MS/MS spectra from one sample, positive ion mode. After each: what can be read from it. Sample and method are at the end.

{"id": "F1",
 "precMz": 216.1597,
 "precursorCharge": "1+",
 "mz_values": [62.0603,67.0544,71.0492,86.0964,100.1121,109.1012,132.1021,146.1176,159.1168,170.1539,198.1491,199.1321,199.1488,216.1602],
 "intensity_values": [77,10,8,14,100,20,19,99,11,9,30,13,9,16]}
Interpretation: Likely formula C11H21NO3 ([M+H]+, ion C11H22NO3+). RT = 4.1 min.
Peak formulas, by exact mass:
m/z 62.0603 C2H8NO+
m/z 67.0544 C5H7+
m/z 71.0492 C4H7O+
m/z 86.0964 C5H12N+
m/z 100.1121 C6H14N+
m/z 109.1012 C8H13+
m/z 132.1021 C6H14NO2+ (loss of C5H8O)
m/z 146.1176 C7H16NO2+ (loss of C4H6O)
m/z 170.1539 C10H20NO+ (loss of CH2O2)
m/z 198.1491 C11H20NO2+ (loss of H2O)
m/z 199.1321 C11H19O3+ (loss of NH3)
m/z 216.1602 C11H22NO3+ precursor
Structure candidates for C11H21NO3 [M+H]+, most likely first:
2-(butanoylamino)heptanoic acid, CCCCCC(NC(=O)CCC)C(=O)O (0.47)
Ala-C8:0, CCCCCCCC(=O)NC(C)C(=O)O (0.03)
none of these (0.50)

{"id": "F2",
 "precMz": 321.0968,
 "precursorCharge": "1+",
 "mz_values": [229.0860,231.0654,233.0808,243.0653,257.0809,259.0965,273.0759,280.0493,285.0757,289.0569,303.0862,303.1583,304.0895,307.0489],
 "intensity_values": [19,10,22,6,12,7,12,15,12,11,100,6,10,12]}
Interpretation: Likely formula C16H16O7 ([M+H]+, ion C16H17O7+). RT = 4.1 min.
Peak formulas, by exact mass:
m/z 229.0860 C14H13O3+ (loss of C2H4O4)
m/z 231.0654 C13H11O4+ (loss of C3H6O3)
m/z 233.0808 C13H13O4+ (loss of C3H4O3)
m/z 243.0653 C14H11O4+ (loss of C2H6O3)
m/z 257.0809 C15H13O4+ (loss of CH2O2 + H2O)
m/z 259.0965 C15H15O4+ (loss of CH2O3)
m/z 273.0759 C15H13O5+ (loss of CH4O2)
m/z 285.0757 C16H13O5+ (loss of 2 H2O)
m/z 303.0862 C16H15O6+ (loss of H2O)

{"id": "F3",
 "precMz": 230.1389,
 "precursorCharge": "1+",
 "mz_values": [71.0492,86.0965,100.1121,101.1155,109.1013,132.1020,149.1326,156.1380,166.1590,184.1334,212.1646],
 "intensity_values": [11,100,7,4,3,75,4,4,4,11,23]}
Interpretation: Likely formula C11H19NO4 ([M+H]+, ion C11H20NO4+). RT = 4.2 min.
Peak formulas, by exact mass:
m/z 71.0492 C4H7O+
m/z 86.0965 C5H12N+
m/z 100.1121 C6H14N+
m/z 132.1020 C6H14NO2+ (loss of C5H6O2)
m/z 156.1380 C9H18NO+ (loss of C2H2O3)
m/z 184.1334 C10H18NO2+ (loss of CH2O2)

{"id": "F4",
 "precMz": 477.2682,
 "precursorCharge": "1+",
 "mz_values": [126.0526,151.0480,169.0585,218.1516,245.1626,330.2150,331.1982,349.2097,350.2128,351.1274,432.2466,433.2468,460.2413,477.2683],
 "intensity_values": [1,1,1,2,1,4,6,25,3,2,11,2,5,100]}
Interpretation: Likely formula C22H38N4O6 ([M+Na]+, ion C22H38N4NaO6+). RT = 4.1 min.
Peak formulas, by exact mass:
m/z 126.0526 C4H9NNaO2+
m/z 151.0480 C5H8N2NaO2+
m/z 169.0585 C5H10N2NaO3+
m/z 218.1516 C12H21NNaO+
m/z 245.1626 C13H22N2NaO+
m/z 330.2150 C17H29N3NaO2+
m/z 351.1274 C13H20N4NaO6+
m/z 432.2466 C21H35N3NaO5+ (loss of CH3NO)
m/z 460.2413 C22H35N3NaO6+ (loss of NH3)
m/z 477.2683 C22H38N4NaO6+ precursor

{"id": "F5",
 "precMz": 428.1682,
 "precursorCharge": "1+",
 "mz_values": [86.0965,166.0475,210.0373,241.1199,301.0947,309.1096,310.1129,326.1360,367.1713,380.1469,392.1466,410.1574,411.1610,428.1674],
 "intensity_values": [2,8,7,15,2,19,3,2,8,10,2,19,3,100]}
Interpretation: Likely formula C21H27NO7 ([M+Na]+, ion C21H27NNaO7+). RT = 4.1 min.
Peak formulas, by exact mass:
m/z 86.0965 C5H12N+
m/z 166.0475 C6H9NNaO3+
m/z 210.0373 C7H9NNaO5+
m/z 241.1199 C14H18NaO2+
m/z 301.0947 C16H15NO5+•
m/z 309.1096 C17H18NaO4+
m/z 326.1360 C17H21NNaO4+
m/z 380.1469 C20H23NNaO5+ (loss of CH4O2)
m/z 410.1574 C21H25NNaO6+ (loss of H2O)
m/z 428.1674 C21H27NNaO7+ precursor

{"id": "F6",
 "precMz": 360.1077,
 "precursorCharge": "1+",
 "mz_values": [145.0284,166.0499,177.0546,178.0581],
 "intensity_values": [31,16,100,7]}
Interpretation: Likely formula C18H17NO7 ([M+H]+, ion C18H18NO7+). RT = 4.1 min.
Peak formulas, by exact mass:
m/z 145.0284 C9H5O2+
m/z 166.0499 C8H8NO3+
m/z 177.0546 C10H9O3+

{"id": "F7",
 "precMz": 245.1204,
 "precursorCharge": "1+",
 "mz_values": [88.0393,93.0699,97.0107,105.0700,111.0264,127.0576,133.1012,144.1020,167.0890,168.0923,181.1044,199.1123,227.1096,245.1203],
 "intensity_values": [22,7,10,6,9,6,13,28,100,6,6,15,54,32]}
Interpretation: The ion is C12H21O3S+. RT = 4.1 min.
Peak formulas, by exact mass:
m/z 93.0699 C7H9+
m/z 97.0107 C5H5S+
m/z 105.0700 C8H9+
m/z 111.0264 C6H7S+
m/z 127.0576 C7H11S+
m/z 133.1012 C10H13+
m/z 167.0890 C10H15S+ (loss of C2H6O3)
m/z 181.1044 C11H17S+ (loss of CH2O2 + H2O)
m/z 227.1096 C12H19O2S+ (loss of H2O)
m/z 245.1203 C12H21O3S+ precursor

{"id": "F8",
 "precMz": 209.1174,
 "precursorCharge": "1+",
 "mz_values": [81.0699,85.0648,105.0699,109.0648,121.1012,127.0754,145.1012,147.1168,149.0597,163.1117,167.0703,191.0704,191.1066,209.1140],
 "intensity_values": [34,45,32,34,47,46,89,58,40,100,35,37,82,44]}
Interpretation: The ion is C12H17O3+. RT = 4.2 min.
Peak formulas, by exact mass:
m/z 81.0699 C6H9+
m/z 85.0648 C5H9O+
m/z 105.0699 C8H9+
m/z 109.0648 C7H9O+
m/z 121.1012 C9H13+ (loss of C3H4O3)
m/z 127.0754 C7H11O2+ (loss of C5H6O)
m/z 145.1012 C11H13+ (loss of CH2O2 + H2O)
m/z 147.1168 C11H15+ (loss of CH2O3)
m/z 149.0597 C9H9O2+ (loss of C3H8O)
m/z 163.1117 C11H15O+ (loss of CH2O2)
m/z 167.0703 C9H11O3+ (loss of C3H6)
m/z 191.1066 C12H15O2+ (loss of H2O)

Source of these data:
Source: Alternaria
MS platform: Q Exactive
Extract: ethyl acetate
Method: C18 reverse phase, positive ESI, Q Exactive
Material: fungal culture extract
Time: 3 weeks
Project: Chemical and Genetic Fungal Diversity
